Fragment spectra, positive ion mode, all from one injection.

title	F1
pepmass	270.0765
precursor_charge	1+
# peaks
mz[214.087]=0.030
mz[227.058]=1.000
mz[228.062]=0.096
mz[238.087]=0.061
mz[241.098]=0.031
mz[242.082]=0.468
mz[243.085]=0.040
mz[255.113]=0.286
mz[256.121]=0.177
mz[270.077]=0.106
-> C15H12NO4+; most likely C15H11NO4 as [M+H]+. No structure assigned. (p = 0.95). Observed at 11.1 min.
Chance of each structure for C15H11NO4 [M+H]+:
  2-methoxy-5-methyl-10H-acridine-1,4,9-trione, COC1=CC(=O)c2[nH]c3c(C)cccc3c(=O)c2C1=O: 0.15
  other: 0.85
Peak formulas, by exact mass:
  270.077 C15H12NO4+ precursor
  242.082 C14H12NO3+
  227.058 C13H9NO3+•

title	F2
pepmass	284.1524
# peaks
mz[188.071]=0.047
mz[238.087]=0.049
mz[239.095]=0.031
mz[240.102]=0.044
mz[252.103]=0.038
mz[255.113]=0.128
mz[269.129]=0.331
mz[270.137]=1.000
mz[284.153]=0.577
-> No annotation. Observed at 11.4 min.

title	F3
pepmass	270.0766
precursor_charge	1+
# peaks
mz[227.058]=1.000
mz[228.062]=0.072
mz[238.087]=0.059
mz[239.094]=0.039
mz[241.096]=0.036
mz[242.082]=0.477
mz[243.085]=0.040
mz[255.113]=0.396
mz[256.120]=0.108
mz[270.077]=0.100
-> C15H12NO4+; most likely C15H11NO4 as [M+H]+. No structure assigned. (p = 0.95). Observed at 11.5 min.
Chance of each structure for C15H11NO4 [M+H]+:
  2-methoxy-5-methyl-10H-acridine-1,4,9-trione, COC1=CC(=O)c2[nH]c3c(C)cccc3c(=O)c2C1=O: 0.15
  other: 0.85
Peak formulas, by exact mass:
  270.077 C15H12NO4+ precursor
  242.082 C14H12NO3+
  227.058 C13H9NO3+•

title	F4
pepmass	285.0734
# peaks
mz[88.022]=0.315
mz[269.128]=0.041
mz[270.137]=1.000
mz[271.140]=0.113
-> Not annotated. Observed at 12.5 min.

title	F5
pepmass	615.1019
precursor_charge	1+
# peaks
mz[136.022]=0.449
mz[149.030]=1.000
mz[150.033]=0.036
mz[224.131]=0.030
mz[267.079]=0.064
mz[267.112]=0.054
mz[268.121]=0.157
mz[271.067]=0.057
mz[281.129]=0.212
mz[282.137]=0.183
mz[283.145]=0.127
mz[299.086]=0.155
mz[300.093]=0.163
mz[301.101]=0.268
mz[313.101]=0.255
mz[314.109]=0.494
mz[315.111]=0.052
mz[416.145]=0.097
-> Formula C28H16F2N8O5S ([M+H]+), rings plus double bonds: 24. No structure assigned. Observed at 12.8 min.

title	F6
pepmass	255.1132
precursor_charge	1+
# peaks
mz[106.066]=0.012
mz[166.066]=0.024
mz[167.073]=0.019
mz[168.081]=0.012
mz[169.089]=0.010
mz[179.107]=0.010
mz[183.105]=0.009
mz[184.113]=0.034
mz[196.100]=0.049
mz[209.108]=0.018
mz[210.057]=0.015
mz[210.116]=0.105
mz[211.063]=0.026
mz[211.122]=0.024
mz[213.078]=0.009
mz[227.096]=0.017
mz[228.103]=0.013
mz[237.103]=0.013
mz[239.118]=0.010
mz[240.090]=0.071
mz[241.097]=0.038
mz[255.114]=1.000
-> The ion is C15H15N2O2+. (p = 1.00). Observed at 13.4 min.
Chance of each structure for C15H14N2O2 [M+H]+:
  C[N+](C)=C1C=CC(=Nc2ccc(C(=O)[O-])cc2)C=C1 (in silico): 0.09
  C[N+](C)=C1C=CC(=Nc2cccc(C(=O)[O-])c2)C=C1 (in silico): 0.05
  other: 0.86
Peak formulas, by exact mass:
  255.114 C15H15N2O2+ precursor
  240.090 C14H12N2O2+•
  237.103 C15H13N2O+
  228.103 C14H14NO2+
  227.096 C14H13NO2+•
  211.063 C13H9NO2+•
  210.116 C14H14N2+•
  210.057 C13H8NO2+
  196.100 C13H12N2+•
  184.113 C13H14N+
  168.081 C12H10N+
  167.073 C12H9N+•
  166.066 C12H8N+
  106.066 C7H8N+

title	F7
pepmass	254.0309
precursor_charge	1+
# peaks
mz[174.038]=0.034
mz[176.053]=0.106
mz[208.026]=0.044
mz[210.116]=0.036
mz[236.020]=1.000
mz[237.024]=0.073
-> C11H12NO2S2+; most likely C11H11NO2S2 as [M+H]+. No structure assigned. (p = 0.99). Observed at 14.2 min.
Chance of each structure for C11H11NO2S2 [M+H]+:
  4-(1,3-benzothiazol-2-ylsulfanyl)butanoic acid, O=C(O)CCCSc1nc2ccccc2s1: 0.23
  O=C(O)CCCn1c(=S)sc2ccccc21 (in silico): 0.10
  4-(2-sulfanylidene-3H-1,3-benzothiazol-5-yl)butanoic acid, O=C(O)CCCc1ccc2sc(=S)[nH]c2c1: 0.06
  other: 0.61
Peak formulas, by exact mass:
  236.020 C11H10NOS2+
  208.026 C10H10NS2+
  176.053 C10H10NS+

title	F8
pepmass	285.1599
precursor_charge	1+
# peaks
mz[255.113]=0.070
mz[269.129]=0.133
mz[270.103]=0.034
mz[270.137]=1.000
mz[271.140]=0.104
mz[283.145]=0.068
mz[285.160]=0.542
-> No confident match or formula. Observed at 14.6 min.

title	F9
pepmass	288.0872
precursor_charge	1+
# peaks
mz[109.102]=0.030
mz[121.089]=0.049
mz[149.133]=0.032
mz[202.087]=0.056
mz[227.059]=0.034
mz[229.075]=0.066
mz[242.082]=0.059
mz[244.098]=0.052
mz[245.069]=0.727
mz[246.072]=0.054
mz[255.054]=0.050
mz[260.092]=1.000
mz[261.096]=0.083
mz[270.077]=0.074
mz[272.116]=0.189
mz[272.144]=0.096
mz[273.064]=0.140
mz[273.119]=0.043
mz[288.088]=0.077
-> The ion is C15H14NO5+. Another ion of the same compound would help confirm this. (p = 0.91). Observed at 14.7 min.
Peak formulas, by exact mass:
  288.088 C15H14NO5+ precursor
  273.064 C14H11NO5+•
  270.077 C15H12NO4+
  260.092 C14H14NO4+
  245.069 C13H11NO4+•
  244.098 C14H14NO3+
  202.087 C12H12NO2+

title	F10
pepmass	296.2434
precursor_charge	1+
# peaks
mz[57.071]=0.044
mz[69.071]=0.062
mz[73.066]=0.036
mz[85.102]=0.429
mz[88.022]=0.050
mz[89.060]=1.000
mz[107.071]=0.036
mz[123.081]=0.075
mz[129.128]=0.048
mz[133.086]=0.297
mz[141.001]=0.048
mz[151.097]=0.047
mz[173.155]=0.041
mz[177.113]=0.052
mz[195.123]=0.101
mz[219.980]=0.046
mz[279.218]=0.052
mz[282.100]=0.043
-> C14H34NO5+; most likely C14H30O5 as [M+NH4]+. No structure assigned. Class: Organooxygen compounds. (p = 0.99). Observed at 15.1 min.
Chance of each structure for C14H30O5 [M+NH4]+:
  2-[2-[2-[2-(4-methylpentoxy)ethoxy]ethoxy]ethoxy]ethanol, CC(C)CCCOCCOCCOCCOCCO: 0.12
  2-[2-[2-[2-(3-methylpentoxy)ethoxy]ethoxy]ethoxy]ethanol, CCC(C)CCOCCOCCOCCOCCO: 0.05
  2-[2-[2-(2-hexoxyethoxy)ethoxy]ethoxy]ethanol, CCCCCCOCCOCCOCCOCCO (in silico): 0.04
  other: 0.79
Peak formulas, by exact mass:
  279.218 C14H31O5+
  195.123 C8H19O5+
  151.097 C6H15O4+
  133.086 C6H13O3+
  129.128 C8H17O+
  123.081 C8H11O+
  89.060 C4H9O2+
  85.102 C6H13+
  69.071 C5H9+
  57.071 C4H9+

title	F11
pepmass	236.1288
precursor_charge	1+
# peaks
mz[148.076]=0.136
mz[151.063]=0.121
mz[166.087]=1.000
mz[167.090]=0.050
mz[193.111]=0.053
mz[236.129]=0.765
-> C13H18NO3+; most likely C13H17NO3 as [M+H]+. No structure assigned. (p = 0.76). Observed at 15.4 min.
Chance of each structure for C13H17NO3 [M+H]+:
  CN(C)c1ccc(C(=O)OCC=CCO)cc1 (in silico): 0.09
  CC(=O)C(C)OC(=O)c1ccc(N(C)C)cc1 (in silico): 0.03
  other: 0.88
Peak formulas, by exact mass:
  236.129 C13H18NO3+ precursor
  166.087 C9H12NO2+
  151.063 C8H9NO2+•
  148.076 C9H10NO+

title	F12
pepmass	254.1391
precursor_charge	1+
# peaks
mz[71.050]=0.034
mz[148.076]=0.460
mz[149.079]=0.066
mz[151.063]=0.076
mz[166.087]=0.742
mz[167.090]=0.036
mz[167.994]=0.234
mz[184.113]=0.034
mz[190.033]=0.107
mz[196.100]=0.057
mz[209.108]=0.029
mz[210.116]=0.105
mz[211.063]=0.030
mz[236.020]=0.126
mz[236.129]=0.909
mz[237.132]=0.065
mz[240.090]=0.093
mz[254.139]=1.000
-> C13H20NO4+; most likely C13H19NO4 as [M+H]+. No structure assigned. Class: Benzene and substituted derivatives. (p = 0.96). Observed at 15.6 min.
Peak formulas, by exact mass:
  254.139 C13H20NO4+ precursor
  236.129 C13H18NO3+
  166.087 C9H12NO2+
  148.076 C9H10NO+

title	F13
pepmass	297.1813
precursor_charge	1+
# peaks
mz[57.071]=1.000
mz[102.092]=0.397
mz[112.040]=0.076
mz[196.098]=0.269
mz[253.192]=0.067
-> The ion is C15H25N2O4+. (p = 0.90). Observed at 15.8 min.
Peak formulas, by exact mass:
  196.098 C10H14NO3+
  112.040 C5H6NO2+
  102.092 C5H12NO+
  57.071 C4H9+

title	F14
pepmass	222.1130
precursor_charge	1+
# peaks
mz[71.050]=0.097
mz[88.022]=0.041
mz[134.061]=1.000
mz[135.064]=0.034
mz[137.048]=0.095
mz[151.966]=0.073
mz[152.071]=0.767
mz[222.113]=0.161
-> C12H16NO3+; most likely C12H15NO3 as [M+H]+. No structure assigned. Class: Benzene and substituted derivatives. (p = 0.99). Observed at 15.9 min.
Chance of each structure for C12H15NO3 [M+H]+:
  CNc1ccc(C(=O)OCC=CCO)cc1 (in silico): 0.09
  oxolan-3-yl 4-(methylamino)benzoate, CNc1ccc(C(=O)OC2CCOC2)cc1: 0.05
  other: 0.86
Peak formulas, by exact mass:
  222.113 C12H16NO3+ precursor
  152.071 C8H10NO2+
  134.061 C8H8NO+
  71.050 C4H7O+

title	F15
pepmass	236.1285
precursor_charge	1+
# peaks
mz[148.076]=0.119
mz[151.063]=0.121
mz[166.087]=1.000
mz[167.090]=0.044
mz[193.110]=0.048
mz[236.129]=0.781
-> The ion is C13H18NO3+. (p = 1.00). Observed at 16.0 min.
Peak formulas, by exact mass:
  236.129 C13H18NO3+ precursor
  166.087 C9H12NO2+
  151.063 C8H9NO2+•
  148.076 C9H10NO+

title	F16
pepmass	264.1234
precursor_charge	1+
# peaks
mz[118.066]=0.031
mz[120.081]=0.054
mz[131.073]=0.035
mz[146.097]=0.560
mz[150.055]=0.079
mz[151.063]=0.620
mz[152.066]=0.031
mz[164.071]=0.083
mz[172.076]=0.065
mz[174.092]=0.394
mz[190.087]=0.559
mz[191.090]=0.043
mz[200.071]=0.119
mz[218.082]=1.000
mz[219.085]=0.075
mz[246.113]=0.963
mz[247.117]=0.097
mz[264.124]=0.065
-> C14H18NO4+; most likely C14H17NO4 as [M+H]+. No structure assigned. Class: Benzene and substituted derivatives. (p = 0.99). Observed at 16.1 min.
Peak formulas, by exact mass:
  264.124 C14H18NO4+ precursor
  246.113 C14H16NO3+
  218.082 C12H12NO3+
  200.071 C12H10NO2+
  190.087 C11H12NO2+
  174.092 C11H12NO+
  172.076 C11H10NO+
  164.071 C9H10NO2+
  151.063 C8H9NO2+•
  150.055 C8H8NO2+
  146.097 C10H12N+
  120.081 C8H10N+

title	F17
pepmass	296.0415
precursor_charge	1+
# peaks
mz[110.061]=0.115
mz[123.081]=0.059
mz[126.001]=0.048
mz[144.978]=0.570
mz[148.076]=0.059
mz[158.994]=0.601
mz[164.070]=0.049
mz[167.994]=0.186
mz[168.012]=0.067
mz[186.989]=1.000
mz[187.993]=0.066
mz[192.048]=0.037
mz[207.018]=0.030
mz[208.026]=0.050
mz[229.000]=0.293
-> C13H14NO3S2+; most likely C13H13NO3S2 as [M+H]+. No structure assigned. (p = 0.81). Observed at 16.6 min.
Peak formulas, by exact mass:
  229.000 C9H9O3S2+
  208.026 C10H10NS2+
  186.989 C7H7O2S2+
  168.012 C7H6NO2S+
  167.994 C7H6NS2+
  158.994 C6H7OS2+
  148.076 C9H10NO+
  144.978 C5H5OS2+
  126.001 C5H4NOS+
  123.081 C8H11O+
  110.061 C6H8NO+

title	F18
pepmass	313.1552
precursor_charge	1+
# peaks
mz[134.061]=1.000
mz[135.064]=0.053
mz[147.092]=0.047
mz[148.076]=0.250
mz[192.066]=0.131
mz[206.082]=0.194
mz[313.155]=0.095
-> C18H21N2O3+; most likely C18H20N2O3 as [M+H]+. No structure assigned. (p = 0.92). Observed at 16.7 min.
Chance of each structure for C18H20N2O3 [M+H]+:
  [4-(dimethylamino)benzoyl] 4-(dimethylamino)benzoate, CN(C)c1ccc(C(=O)OC(=O)c2ccc(N(C)C)cc2)cc1: 0.08
  CN(C)c1ccc(C(=O)N(C)c2ccc3c(c2)OCCO3)cc1: 0.04
  other: 0.88
Peak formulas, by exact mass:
  313.155 C18H21N2O3+ precursor
  206.082 C11H12NO3+
  192.066 C10H10NO3+
  148.076 C9H10NO+
  147.092 C9H11N2+
  134.061 C8H8NO+

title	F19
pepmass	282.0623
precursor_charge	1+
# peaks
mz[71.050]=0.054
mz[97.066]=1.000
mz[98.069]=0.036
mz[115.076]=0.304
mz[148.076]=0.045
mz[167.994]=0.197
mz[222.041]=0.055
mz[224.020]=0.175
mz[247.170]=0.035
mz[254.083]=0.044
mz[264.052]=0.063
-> C13H16NO2S2+; most likely C13H15NO2S2 as [M+H]+. No structure assigned. Class: Benzothiazoles. (p = 0.92). Observed at 16.9 min.
Chance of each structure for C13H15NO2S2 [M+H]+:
  CC(=O)CC(O)CCSc1nc2ccccc2s1 (in silico): 0.07
  CC(=O)CC(C)(O)CSc1nc2ccccc2s1 (in silico): 0.05
  other: 0.88
Peak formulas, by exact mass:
  264.052 C13H14NOS2+
  224.020 C10H10NOS2+
  222.041 C11H12NS2+
  167.994 C7H6NS2+
  148.076 C9H10NO+
  115.076 C6H11O2+
  97.066 C6H9O+
  71.050 C4H7O+

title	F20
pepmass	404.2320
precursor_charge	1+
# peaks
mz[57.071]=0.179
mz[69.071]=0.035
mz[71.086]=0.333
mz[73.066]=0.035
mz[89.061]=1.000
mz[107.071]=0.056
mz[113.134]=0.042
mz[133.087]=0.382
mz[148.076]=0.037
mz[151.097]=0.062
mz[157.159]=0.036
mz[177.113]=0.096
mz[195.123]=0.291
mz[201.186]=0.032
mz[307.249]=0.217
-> C16H38NO8S+; most likely C16H34O8S as [M+NH4]+. No structure assigned. (p = 0.96). Observed at 16.9 min.
Chance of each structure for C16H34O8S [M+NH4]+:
  CCCCCCCCOCCOCCOCCOCCOS(=O)(=O)O (in silico): 0.20
  CCCCC(CC)COCCOCCOCCOCCOS(=O)(=O)O: 0.04
  other: 0.76
Peak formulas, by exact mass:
  307.249 C16H35O5+
  195.123 C8H19O5+
  177.113 C8H17O4+
  151.097 C6H15O4+
  133.087 C6H13O3+
  113.134 C8H17+
  107.071 C4H11O3+
  89.061 C4H9O2+
  71.086 C5H11+
  57.071 C4H9+

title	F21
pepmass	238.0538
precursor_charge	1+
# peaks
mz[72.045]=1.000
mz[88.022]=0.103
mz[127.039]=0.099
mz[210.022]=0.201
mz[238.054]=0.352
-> Best formula C11H11NO3S as [M+H]+; not identified further. Observed at 17.1 min.
Peak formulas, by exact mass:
  238.054 C11H12NO3S+ precursor
  210.022 C9H8NO3S+
  127.039 C6H7O3+
  88.022 C3H6NS+
  72.045 C3H6NO+

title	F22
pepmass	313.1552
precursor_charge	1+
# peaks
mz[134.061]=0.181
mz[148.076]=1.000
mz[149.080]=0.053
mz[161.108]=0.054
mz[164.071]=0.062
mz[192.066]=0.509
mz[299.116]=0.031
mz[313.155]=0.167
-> C18H21N2O3+; most likely C18H20N2O3 as [M+H]+. No structure assigned. Class: Benzene and substituted derivatives. (p = 1.00). Observed at 17.1 min.
Chance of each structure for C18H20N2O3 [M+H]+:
  COC(=O)c1ccc(N(C)C(=O)c2ccc(N(C)C)cc2)cc1 (in silico): 0.10
  other: 0.90
Peak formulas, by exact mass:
  313.155 C18H21N2O3+ precursor
  192.066 C10H10NO3+
  164.071 C9H10NO2+
  161.108 C10H13N2+
  148.076 C9H10NO+
  134.061 C8H8NO+

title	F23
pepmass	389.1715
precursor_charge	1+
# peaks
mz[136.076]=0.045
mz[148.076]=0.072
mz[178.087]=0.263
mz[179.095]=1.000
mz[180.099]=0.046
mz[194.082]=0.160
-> Best formula C20H24N2O6 as [M+H]+; not identified further. Observed at 17.3 min.
Peak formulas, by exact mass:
  194.082 C10H12NO3+
  179.095 C10H13NO2+•
  178.087 C10H12NO2+
  148.076 C9H10NO+
  136.076 C8H10NO+

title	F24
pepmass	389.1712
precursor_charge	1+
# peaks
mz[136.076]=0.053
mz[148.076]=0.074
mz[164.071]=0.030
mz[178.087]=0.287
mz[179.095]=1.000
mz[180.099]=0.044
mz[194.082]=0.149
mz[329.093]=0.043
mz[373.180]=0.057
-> No confident match or formula. Observed at 17.4 min.

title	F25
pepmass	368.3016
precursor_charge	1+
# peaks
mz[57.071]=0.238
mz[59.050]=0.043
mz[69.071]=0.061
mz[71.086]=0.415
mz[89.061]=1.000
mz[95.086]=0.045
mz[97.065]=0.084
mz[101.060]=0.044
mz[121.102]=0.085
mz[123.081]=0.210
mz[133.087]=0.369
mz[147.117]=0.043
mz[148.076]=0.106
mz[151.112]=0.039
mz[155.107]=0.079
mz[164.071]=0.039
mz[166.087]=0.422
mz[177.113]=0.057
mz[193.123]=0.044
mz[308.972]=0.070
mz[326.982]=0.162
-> C18H42NO6+; most likely C18H38O6 as [M+NH4]+. No structure assigned. (p = 0.97). Observed at 17.4 min.
Chance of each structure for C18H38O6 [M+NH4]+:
  3,6,9,12,15-Pentaoxatricosan-1-ol, CCCCCCCCOCCOCCOCCOCCOCCO: 0.22
  CCC(C)CCCCOCCOCCOCCOCCOCCO: 0.12
  other: 0.66
Peak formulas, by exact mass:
  193.123 C12H17O2+
  177.113 C8H17O4+
  155.107 C9H15O2+
  147.117 C11H15+
  133.087 C6H13O3+
  123.081 C8H11O+
  121.102 C9H13+
  101.060 C5H9O2+
  97.065 C6H9O+
  95.086 C7H11+
  89.061 C4H9O2+
  71.086 C5H11+
  69.071 C5H9+
  59.050 C3H7O+
  57.071 C4H9+

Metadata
Source given for the study: environmental samples
Study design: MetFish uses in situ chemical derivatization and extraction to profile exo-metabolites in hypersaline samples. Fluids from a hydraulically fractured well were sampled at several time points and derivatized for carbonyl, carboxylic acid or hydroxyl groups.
This injection: method: hydroxyl derivatization
Study: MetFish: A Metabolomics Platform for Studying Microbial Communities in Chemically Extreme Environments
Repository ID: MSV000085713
